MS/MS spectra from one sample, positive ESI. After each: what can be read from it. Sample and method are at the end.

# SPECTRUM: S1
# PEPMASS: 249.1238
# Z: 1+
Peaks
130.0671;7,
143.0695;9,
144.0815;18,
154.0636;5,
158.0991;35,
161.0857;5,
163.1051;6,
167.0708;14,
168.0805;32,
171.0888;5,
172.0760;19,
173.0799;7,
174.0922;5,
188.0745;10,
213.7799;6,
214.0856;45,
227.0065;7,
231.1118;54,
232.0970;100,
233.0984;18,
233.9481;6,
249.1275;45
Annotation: C13H17N2O3+; most likely C13H16N2O3 as [M+H]+. No structure assigned. tR 1.2 min.
Chance of each structure for C13H16N2O3 [M+H]+: 2-amino-3-[2-(2-hydroxyethyl)-1H-indol-3-yl]propanoic acid, NC(Cc1c(CCO)[nH]c2ccccc12)C(=O)O (19%); NC(CC12OCCC1Nc1ccccc12)C(=O)O (3%); NC(CC12CCOC1Nc1ccccc12)C(=O)O (3%); something else (75%)

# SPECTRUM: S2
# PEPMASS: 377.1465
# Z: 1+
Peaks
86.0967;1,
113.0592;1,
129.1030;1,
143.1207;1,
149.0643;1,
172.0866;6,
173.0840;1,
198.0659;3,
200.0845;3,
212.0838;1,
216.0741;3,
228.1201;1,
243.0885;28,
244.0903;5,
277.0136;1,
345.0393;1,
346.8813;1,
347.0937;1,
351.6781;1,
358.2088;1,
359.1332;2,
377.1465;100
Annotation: Level 3: C17H20N4O6 | [M+H]+ | Riboflavin or isomer | Cc1cc2nc3c(=O)[nH]c(=O)nc-3n(CC(O)C(O)C(O)CO)c2cc1C. tR 2.3 min.

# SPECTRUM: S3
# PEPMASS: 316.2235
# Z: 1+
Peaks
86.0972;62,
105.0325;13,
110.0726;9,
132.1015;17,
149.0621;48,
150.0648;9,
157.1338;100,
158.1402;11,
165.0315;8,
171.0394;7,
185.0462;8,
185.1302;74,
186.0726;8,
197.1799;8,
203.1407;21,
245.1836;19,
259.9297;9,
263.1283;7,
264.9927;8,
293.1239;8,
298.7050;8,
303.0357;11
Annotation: Peaks explained: 185.1302 C9H17N2O2+, 157.1338 C8H17N2O+. C15H30N3O4+; most likely C15H29N3O4 as [M+H]+. No structure assigned. tR 2.5 min.
Chance of each structure for C15H29N3O4 [M+H]+: Ala-Leu-Leu, CC(C)CC(NC(=O)C(CC(C)C)NC(=O)C(C)N)C(=O)O (7%); Ala-Ile-Leu, CCC(C)C(NC(=O)C(C)N)C(=O)NC(CC(C)C)C(=O)O (4%); Ala-Ile-Ile, CCC(C)C(NC(=O)C(NC(=O)C(C)N)C(C)CC)C(=O)O (4%); Ala-Leu-Ile, CCC(C)C(NC(=O)C(CC(C)C)NC(=O)C(C)N)C(=O)O (4%); something else (81%)

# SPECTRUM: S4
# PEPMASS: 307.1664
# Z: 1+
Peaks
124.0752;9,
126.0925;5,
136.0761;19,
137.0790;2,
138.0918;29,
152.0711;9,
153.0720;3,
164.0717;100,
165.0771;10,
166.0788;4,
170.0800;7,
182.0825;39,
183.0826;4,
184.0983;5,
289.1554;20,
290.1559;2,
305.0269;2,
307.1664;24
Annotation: The ion is C16H23N2O4+. tR 2.9 min.

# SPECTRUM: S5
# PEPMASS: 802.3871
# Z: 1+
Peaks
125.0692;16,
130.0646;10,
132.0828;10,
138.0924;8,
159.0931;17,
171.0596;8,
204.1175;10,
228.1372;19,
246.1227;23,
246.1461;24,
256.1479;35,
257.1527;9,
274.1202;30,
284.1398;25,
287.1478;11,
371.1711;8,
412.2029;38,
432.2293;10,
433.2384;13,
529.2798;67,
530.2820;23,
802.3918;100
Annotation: C40H52N9O9+; most likely C40H51N9O9 as [M+H]+. No structure assigned. tR 3.5 min.

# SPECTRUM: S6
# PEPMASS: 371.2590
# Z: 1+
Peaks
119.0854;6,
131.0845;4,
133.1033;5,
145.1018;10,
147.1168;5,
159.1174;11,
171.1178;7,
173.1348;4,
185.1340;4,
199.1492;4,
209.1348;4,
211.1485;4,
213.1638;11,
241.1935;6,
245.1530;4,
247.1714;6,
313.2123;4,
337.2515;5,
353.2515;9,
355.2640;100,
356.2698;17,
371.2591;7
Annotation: Peaks explained: 353.2515 C24H33O2+, 213.1638 C16H21+, 159.1174 C12H15+, 145.1018 C11H13+. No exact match. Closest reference: 6a,12a-Dihydroxylithocholic acid, CC(CCC(=O)O)C1CCC2C3CC(O)C4CC(O)CCC4(C)C3CC(O)C12C ([M+H-2H2O]+ 373.2737), shifted by -2.0157 (-H2). That gives C24H35O3+. The formula is firmer than the structure. tR 3.9 min.

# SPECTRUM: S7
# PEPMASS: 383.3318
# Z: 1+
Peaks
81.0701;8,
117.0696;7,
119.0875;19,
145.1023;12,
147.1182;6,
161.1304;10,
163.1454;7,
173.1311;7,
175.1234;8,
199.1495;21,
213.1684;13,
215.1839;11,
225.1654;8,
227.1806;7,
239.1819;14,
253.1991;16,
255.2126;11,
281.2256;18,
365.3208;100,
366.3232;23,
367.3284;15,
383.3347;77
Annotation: The ion is C27H43O+. Class: Steroids and steroid derivatives. tR 4.6 min.
Chance of each structure: 7-dehydrodesmosterol, CC(C)=CCCC(C)C1CCC2C3=CC=C4CC(O)CCC4(C)C3CCC21C as [M+H]+ (46%); cholesta-5,7-dien-3beta,24S-diol, CC(C)C(O)CCC(C)C1CCC2C3=CC=C4CC(O)CCC4(C)C3CCC21C as [M+H-H2O]+ (7%); cholesta-5,7-dien-3beta,25-diol, CC(CCCC(C)(C)O)C1CCC2C3=CC=C4CC(O)CCC4(C)C3CCC21C as [M+H-H2O]+ (5%); something else (42%)

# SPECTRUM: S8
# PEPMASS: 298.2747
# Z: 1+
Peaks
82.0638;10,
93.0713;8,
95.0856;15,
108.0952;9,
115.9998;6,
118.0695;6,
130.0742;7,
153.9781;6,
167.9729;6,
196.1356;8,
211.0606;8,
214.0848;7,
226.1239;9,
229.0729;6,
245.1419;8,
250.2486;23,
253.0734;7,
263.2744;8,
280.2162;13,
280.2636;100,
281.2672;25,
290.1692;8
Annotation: The ion is C18H36NO2+. tR 5.1 min.

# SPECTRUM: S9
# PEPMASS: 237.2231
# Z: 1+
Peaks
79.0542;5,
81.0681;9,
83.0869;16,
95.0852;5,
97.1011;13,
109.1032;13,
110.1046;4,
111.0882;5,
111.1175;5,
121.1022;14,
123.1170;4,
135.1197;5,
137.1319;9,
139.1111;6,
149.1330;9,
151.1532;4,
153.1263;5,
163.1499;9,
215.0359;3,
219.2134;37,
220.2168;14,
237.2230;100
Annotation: Main product ions: 219.2134 C16H27+, 149.1330 C11H17+, 121.1022 C9H13+, 109.1032 C8H13+, 97.1011 C7H13+, 83.0869 C6H11+. The ion is C16H29O+. tR 5.7 min.

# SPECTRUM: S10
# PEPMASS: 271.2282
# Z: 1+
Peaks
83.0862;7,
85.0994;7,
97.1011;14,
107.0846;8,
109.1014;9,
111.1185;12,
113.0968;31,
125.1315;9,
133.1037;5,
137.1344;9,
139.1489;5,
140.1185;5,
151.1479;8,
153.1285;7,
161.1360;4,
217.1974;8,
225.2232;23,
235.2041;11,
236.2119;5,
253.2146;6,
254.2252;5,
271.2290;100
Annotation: Best ion formula, uncertain: C16H31O3+. tR 5.8 min.

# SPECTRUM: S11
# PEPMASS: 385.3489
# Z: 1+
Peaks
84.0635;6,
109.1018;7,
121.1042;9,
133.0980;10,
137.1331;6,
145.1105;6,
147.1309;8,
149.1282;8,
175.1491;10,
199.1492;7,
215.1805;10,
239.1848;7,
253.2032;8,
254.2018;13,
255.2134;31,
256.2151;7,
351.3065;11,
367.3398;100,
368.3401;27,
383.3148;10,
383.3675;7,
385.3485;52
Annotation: Assigned ions: 367.3398 C27H43+, 351.3065 C26H39+, 255.2134 C19H27+. The ion is C27H45O+. tR 6.2 min.

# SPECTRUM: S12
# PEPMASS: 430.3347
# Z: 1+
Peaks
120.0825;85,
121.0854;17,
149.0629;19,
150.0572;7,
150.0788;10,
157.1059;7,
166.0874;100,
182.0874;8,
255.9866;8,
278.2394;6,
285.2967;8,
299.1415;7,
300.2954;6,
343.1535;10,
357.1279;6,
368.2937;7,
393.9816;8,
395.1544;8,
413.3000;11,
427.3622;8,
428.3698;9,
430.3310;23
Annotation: The ion is C27H44NO3+. tR 6.4 min.

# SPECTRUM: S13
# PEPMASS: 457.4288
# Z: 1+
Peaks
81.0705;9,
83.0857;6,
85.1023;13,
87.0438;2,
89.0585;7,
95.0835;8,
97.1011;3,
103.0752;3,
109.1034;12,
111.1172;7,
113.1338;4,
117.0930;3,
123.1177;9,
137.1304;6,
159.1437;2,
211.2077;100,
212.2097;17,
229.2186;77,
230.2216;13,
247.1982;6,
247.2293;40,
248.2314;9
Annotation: The ion is C28H57O4+. tR 6.8 min.

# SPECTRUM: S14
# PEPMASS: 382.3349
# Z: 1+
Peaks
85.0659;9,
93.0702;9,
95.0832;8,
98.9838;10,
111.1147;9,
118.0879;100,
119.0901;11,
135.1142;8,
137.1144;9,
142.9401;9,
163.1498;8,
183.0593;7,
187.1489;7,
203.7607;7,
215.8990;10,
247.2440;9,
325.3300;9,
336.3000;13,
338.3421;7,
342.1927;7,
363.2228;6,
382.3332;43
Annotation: C23H44NO3+; most likely C23H43NO3 as [M+H]+. No structure assigned. tR 7.4 min.

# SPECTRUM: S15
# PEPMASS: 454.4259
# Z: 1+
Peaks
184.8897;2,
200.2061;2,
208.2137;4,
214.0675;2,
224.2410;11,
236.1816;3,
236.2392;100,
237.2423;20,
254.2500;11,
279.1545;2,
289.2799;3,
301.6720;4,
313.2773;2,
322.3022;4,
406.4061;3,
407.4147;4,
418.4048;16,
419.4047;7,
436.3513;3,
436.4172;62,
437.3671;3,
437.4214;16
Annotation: C28H56NO3+; most likely C28H55NO3 as [M+H]+. No structure assigned. Class: Sphingolipids. tR 8.2 min.

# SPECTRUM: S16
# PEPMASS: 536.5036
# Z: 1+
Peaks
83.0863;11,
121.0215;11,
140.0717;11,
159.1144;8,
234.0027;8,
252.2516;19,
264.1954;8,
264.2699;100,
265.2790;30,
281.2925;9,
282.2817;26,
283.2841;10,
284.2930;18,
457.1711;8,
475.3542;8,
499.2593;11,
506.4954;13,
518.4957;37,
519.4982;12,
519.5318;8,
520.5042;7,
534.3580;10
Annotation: [M+H]+ of Cer 18:1;O2/16:1, C34H65NO3 (rule-based lipid annotation). Double-bond positions are not determined. tR 8.7 min.

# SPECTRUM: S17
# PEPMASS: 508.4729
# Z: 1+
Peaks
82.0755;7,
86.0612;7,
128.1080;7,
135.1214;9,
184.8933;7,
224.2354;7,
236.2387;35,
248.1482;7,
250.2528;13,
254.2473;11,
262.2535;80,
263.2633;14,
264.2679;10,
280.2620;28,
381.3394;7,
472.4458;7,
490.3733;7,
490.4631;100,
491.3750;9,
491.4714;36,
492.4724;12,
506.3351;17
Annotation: Main product ions: 490.4631 C32H60NO2+, 264.2679 C18H34N+, 262.2535 C18H32N+, 254.2473 C16H32NO+, 250.2528 C17H32N+, 236.2387 C16H30N+. C32H62NO3+; most likely C32H61NO3 as [M+H]+. No structure assigned. tR 8.7 min.

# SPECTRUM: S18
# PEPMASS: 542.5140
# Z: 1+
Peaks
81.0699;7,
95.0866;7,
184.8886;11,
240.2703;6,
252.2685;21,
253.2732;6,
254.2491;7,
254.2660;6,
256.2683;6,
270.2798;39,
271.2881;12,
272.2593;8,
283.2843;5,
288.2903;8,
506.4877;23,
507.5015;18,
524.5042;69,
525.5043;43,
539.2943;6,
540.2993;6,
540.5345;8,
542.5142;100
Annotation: C33H68NO4+; most likely C33H67NO4 as [M+H]+. No structure assigned. tR 8.9 min.

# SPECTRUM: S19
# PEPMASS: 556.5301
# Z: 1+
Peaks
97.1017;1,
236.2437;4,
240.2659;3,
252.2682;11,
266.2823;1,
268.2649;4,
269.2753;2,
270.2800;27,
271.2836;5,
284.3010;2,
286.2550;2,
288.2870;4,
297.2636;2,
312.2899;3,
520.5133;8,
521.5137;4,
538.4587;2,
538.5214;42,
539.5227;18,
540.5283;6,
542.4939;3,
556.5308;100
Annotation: C34H70NO4+; most likely C34H69NO4 as [M+H]+. No structure assigned. tR 9.2 min.

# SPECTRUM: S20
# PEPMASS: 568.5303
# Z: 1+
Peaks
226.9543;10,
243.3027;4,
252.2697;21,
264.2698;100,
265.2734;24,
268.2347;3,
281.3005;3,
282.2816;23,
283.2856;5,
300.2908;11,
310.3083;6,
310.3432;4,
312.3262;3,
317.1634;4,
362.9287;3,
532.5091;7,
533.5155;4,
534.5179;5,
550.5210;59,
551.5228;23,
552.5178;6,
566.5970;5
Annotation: C35H70NO4+; most likely C35H69NO4 as [M+H]+. No structure assigned. tR 9.3 min.

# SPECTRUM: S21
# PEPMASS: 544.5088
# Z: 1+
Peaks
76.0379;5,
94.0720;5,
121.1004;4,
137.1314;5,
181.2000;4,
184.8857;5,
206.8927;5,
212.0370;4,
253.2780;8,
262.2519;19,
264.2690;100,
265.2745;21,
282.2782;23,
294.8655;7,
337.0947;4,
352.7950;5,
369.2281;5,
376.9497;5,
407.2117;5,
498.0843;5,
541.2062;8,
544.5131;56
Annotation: Fragments: 282.2782 C18H36NO+, 264.2690 C18H34N+, 262.2519 C18H32N+. Best ion formula, uncertain: C36H66NO2+. tR 9.3 min.

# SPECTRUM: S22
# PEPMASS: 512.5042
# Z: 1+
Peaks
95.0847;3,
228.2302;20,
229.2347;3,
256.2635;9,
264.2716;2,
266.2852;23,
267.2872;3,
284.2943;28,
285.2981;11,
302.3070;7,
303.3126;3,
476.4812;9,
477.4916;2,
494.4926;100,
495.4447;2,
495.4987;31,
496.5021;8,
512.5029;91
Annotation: Level 3: C32H65NO3 | [M+H]+ | Cer 32:0;O2 or isomer. Sum composition; the individual chains are not resolved. tR 9.4 min.

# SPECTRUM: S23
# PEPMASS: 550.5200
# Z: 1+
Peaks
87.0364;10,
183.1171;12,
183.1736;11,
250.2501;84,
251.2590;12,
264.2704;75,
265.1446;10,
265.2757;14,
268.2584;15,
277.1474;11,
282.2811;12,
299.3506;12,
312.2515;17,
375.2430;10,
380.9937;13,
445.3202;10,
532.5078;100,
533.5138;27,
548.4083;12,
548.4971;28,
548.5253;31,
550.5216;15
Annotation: Assigned ions: 532.5078 C35H66NO2+, 282.2811 C18H36NO+, 264.2704 C18H34N+, 183.1171 C14H15+. Fragments are those of a ceramide. Mass fits Cer 18:1;O2/17:1, C35H67NO3, as [M+H]+. Double-bond positions are not determined. tR 9.5 min.

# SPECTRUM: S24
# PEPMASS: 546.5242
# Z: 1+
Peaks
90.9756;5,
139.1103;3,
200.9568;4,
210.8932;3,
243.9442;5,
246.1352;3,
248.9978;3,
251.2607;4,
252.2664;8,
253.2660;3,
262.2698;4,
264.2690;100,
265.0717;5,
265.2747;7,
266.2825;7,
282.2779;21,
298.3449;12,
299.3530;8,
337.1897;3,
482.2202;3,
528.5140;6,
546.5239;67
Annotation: Fragments: 528.5140 C36H66NO+, 282.2779 C18H36NO+, 264.2690 C18H34N+. The ion is C36H68NO2+. tR 9.8 min.

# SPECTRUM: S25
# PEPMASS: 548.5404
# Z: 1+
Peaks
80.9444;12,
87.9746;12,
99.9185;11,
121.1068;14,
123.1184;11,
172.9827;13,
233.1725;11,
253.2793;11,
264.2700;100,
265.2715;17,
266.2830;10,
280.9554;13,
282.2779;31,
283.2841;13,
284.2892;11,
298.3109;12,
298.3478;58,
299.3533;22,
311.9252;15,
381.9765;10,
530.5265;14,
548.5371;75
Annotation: Best ion formula, uncertain: C36H70NO2+. tR 10.5 min.

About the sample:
Organism: Homo sapiens
MS platform: impact
Study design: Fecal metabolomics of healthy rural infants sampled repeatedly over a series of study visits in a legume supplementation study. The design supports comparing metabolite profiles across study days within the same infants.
Material: feces
Method: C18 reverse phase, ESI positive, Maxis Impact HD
Extract: ethanol-water (9:1)
Time: day 18
Clinical group: healthy
Dataset: Malawi Legume Study
Repository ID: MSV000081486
